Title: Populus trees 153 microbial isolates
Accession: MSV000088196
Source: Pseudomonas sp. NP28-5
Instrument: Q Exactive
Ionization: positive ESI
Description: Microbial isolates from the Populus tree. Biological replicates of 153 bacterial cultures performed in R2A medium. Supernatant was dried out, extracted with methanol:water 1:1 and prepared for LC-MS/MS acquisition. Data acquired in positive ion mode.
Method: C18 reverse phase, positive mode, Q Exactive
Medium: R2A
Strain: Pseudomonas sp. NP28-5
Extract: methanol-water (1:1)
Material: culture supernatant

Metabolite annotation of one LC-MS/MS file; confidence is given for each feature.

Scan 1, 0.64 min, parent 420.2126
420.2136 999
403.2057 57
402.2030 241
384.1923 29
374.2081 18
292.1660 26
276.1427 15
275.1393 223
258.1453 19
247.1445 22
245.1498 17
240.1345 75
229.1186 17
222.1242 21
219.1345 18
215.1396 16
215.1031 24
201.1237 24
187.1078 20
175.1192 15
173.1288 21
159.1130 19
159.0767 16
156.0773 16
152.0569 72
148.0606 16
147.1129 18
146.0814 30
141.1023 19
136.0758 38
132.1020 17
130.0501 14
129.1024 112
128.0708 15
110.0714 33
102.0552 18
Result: The ion is C21H30N3O6+. Class: Carboxylic acids and derivatives. Estimated probability 0.98.

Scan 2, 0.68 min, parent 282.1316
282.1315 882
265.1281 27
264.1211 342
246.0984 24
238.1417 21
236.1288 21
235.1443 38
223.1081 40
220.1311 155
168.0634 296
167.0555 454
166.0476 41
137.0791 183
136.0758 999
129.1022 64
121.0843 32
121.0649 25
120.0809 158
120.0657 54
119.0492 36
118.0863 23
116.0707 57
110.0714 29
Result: C12H21NNaO5+; most likely C12H21NO5 as [M+Na]+. No structure assigned. Class: Carboxylic acids and derivatives. Another ion of the same compound would help confirm this. Estimated probability 0.92.

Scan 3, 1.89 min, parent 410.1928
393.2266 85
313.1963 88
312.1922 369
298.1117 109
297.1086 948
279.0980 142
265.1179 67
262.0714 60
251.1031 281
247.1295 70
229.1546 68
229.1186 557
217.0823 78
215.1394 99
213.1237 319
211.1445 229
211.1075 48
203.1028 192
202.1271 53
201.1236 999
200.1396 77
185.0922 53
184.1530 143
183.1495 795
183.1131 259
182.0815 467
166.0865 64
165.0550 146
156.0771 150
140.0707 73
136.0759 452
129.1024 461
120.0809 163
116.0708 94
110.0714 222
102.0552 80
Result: C19H28N3O7+; most likely C19H27N3O7 as [M+H]+. No structure assigned. Estimated probability 1.00.
Candidates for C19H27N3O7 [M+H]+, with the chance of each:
- Leu-Asp-Tyr, CC(C)CC(N)C(=O)NC(CC(=O)O)C(=O)NC(Cc1ccc(O)cc1)C(=O)O: 7%
- Ile-Asp-Tyr, CCC(C)C(N)C(=O)NC(CC(=O)O)C(=O)NC(Cc1ccc(O)cc1)C(=O)O: 4%
- not listed: 89%

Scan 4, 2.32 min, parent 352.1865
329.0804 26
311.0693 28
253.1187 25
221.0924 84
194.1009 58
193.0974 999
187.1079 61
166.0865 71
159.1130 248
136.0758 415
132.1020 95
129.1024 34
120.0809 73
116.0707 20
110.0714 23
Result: C17H26N3O5+; most likely C17H25N3O5 as [M+H]+. No structure assigned. Estimated probability 0.96.
Candidates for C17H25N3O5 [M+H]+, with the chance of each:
- Gly-Tyr-Ile, CCC(C)C(NC(=O)C(Cc1ccc(O)cc1)NC(=O)CN)C(=O)O: 11%
- Gly-Tyr-Leu, CC(C)CC(NC(=O)C(Cc1ccc(O)cc1)NC(=O)CN)C(=O)O: 10%
- not listed: 79%

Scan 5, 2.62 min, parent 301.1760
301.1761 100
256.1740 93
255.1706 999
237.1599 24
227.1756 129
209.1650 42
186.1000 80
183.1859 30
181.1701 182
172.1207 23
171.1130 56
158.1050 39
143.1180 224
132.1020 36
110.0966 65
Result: Assigned ions: 255.1706 C13H23N2O3+, 143.1180 C7H15N2O+. C14H25N2O5+; most likely C14H24N2O5 as [M+H]+. No structure assigned. Class: Carboxylic acids and derivatives. Estimated probability 0.89.

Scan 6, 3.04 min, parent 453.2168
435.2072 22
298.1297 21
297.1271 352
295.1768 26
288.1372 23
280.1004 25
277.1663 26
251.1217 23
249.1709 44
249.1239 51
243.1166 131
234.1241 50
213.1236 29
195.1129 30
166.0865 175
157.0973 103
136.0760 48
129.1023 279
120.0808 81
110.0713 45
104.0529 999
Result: C21H33N4O5S+; most likely C21H32N4O5S as [M+H]+. No structure assigned. Class: Polypeptides. Estimated probability 1.00.

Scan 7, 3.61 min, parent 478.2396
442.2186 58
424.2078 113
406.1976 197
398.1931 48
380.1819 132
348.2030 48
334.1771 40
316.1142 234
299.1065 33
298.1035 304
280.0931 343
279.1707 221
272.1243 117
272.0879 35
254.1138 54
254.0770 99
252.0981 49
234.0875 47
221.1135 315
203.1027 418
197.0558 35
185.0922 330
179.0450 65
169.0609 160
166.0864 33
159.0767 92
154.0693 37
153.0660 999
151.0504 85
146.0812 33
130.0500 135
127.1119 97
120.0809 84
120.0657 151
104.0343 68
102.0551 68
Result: Main product ions: 203.1027 C8H15N2O4+, 185.0922 C8H13N2O3+, 153.0660 C7H9N2O2+. C20H36N3O10+; most likely C20H35N3O10 as [M+H]+. No structure assigned. Estimated probability 0.96.

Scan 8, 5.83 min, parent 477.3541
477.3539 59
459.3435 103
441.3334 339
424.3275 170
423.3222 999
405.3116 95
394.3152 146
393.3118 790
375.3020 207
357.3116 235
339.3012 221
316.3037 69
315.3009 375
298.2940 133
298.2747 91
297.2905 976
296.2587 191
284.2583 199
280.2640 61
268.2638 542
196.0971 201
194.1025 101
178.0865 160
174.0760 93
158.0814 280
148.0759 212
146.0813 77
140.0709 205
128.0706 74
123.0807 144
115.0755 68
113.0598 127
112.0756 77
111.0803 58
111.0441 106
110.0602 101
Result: Peaks explained: 423.3222 C24H43N2O4+, 393.3118 C23H41N2O3+, 297.2905 C18H37N2O+, 268.2638 C17H34NO+. Tentative composition C24H49N2O7+. Estimated probability 0.50.
